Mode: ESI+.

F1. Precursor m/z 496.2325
150.0905 <18%> (C9H12NO+)
196.0975 <22%> (C10H14NO3+)
199.1127 <17%> (C14H15O+)
227.1058 <33%> (C15H15O2+)
234.1122 <12%> (C13H16NO3+)
245.1162 <24%> (C15H17O3+)
255.1374 <17%> (C17H19O2+)
265.1194 <13%>
283.1309 <24%>
432.2166 <12%> (C27H30NO4+ loss of CH2O2 + H2O)
450.2284 <21%> (C27H32NO5+ loss of CH2O2)
460.2114 <37%> (C28H30NO5+ loss of 2 H2O)
478.2233 <100%> (C28H32NO6+ loss of H2O)
496.2306 <28%> (C28H34NO7+ precursor)
Annotation?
Composition C28H34NO7+; not identified further. Estimated probability 0.92. RT 336 s.

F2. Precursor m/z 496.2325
121.0656 <28%> (C8H9O+)
131.0867 <26%> (C10H11+)
143.0833 <26%>
150.0915 <95%> (C9H12NO+)
157.1010 <29%> (C12H13+)
159.0797 <26%> (C11H11O+)
159.1165 <23%> (C12H15+)
165.0562 <25%>
171.1167 <55%> (C13H15+)
176.0705 <37%> (C10H10NO2+)
184.0875 <27%> (C13H12O+•)
199.1125 <100%> (C14H15O+)
227.1054 <37%> (C15H15O2+)
265.1183 <35%>
Best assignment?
Composition C28H34NO7+; not identified further. Estimated probability 0.91. RT 336 s.

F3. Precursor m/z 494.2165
93.0700 <18%> (C7H9+)
137.0586 <20%>
159.0799 <11%> (C11H11O+)
171.1165 <30%> (C13H15+)
181.1005 <14%> (C14H13+)
185.0970 <17%> (C13H13O+)
199.1120 <54%> (C14H15O+)
201.1276 <11%> (C14H17O+)
210.1043 <12%> (C15H14O+•)
227.1069 <100%> (C15H15O2+)
232.0967 <19%> (C13H14NO3+)
245.1166 <41%> (C15H17O3+)
250.1084 <74%> (C13H16NO4+)
476.2067 <17%> (C28H30NO6+ loss of H2O)
Identity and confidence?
Composition C28H32NO7+; not identified further. Estimated probability 0.91. RT 336 s.

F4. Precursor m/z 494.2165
81.0699 <12%> (C6H9+)
137.0614 <16%>
159.1173 <21%> (C12H15+)
171.1162 <39%> (C13H15+)
199.1110 <60%> (C14H15O+)
201.1263 <15%> (C14H17O+)
210.1021 <30%>
217.1212 <33%> (C14H17O2+)
227.1070 <100%> (C15H15O2+)
232.0966 <16%> (C13H14NO3+)
245.1165 <78%> (C15H17O3+)
246.1178 <13%>
250.1060 <85%> (C13H16NO4+)
476.2075 <14%> (C28H30NO6+ loss of H2O)
Identity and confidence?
Composition C28H32NO7+; not identified further. Estimated probability 0.91. RT 338 s.

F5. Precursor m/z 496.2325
150.0913 <41%> (C9H12NO+)
159.1147 <35%>
196.0973 <58%> (C10H14NO3+)
199.1086 <19%>
227.1053 <43%> (C15H15O2+)
247.1210 <18%> (C14H17NO3+•)
265.1216 <20%> (C18H17O2+)
283.1319 <42%> (C18H19O3+)
301.1413 <17%>
432.2153 <33%>
434.2300 <45%>
450.2277 <19%> (C27H32NO5+ loss of CH2O2)
460.2077 <30%>
478.2214 <100%> (C28H32NO6+ loss of H2O)
Best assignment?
Composition C28H34NO7+; not identified further. Estimated probability 0.92. RT 339 s.

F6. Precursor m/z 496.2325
93.0692 <27%> (C7H9+)
143.0853 <29%> (C11H11+)
150.0908 <100%> (C9H12NO+)
157.1018 <31%> (C12H13+)
159.1171 <33%> (C12H15+)
165.0546 <42%> (C9H9O3+)
168.0923 <24%>
171.1165 <69%> (C13H15+)
176.0706 <21%> (C10H10NO2+)
181.1004 <31%> (C14H13+)
185.0952 <28%> (C13H13O+)
199.1112 <82%> (C14H15O+)
209.0952 <38%> (C15H13O+)
227.1059 <38%> (C15H15O2+)
Identity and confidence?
Composition C28H34NO7+; not identified further. Estimated probability 0.91. RT 339 s.

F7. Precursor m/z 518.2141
186.2219 <4%>
218.0807 <4%> (C12H12NO3+)
253.1563 <3%> (C16H22NaO+)
279.1364 <2%>
297.1435 <13%>
341.1417 <4%>
414.1159 <2%>
419.8042 <3%>
421.2642 <2%>
474.2224 <25%> (C27H33NNaO5+ loss of CO2)
475.2272 <1%>
518.2128 <100%> (C28H33NNaO7+ precursor)
Annotation?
Composition C28H33NNaO7+; not identified further. Another ion of the same compound would help confirm this. Estimated probability 0.90. RT 339 s.

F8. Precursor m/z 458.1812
185.1066 <13%> (C12H13N2+)
213.1017 <100%> (C13H13N2O+)
228.0751 <6%>
440.1719 <73%> (C25H22N5O3+ loss of H2O)
443.8109 <6%>
458.1801 <13%> (C25H24N5O4+ precursor)
What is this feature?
Composition C25H24N5O4+; not identified further. Class: Diazanaphthalenes. Estimated probability 1.00. RT 340 s.

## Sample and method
Sample origin: Penicillium atrosanguineum
MS platform: 6545 Q-TOF LC/MS
Preparation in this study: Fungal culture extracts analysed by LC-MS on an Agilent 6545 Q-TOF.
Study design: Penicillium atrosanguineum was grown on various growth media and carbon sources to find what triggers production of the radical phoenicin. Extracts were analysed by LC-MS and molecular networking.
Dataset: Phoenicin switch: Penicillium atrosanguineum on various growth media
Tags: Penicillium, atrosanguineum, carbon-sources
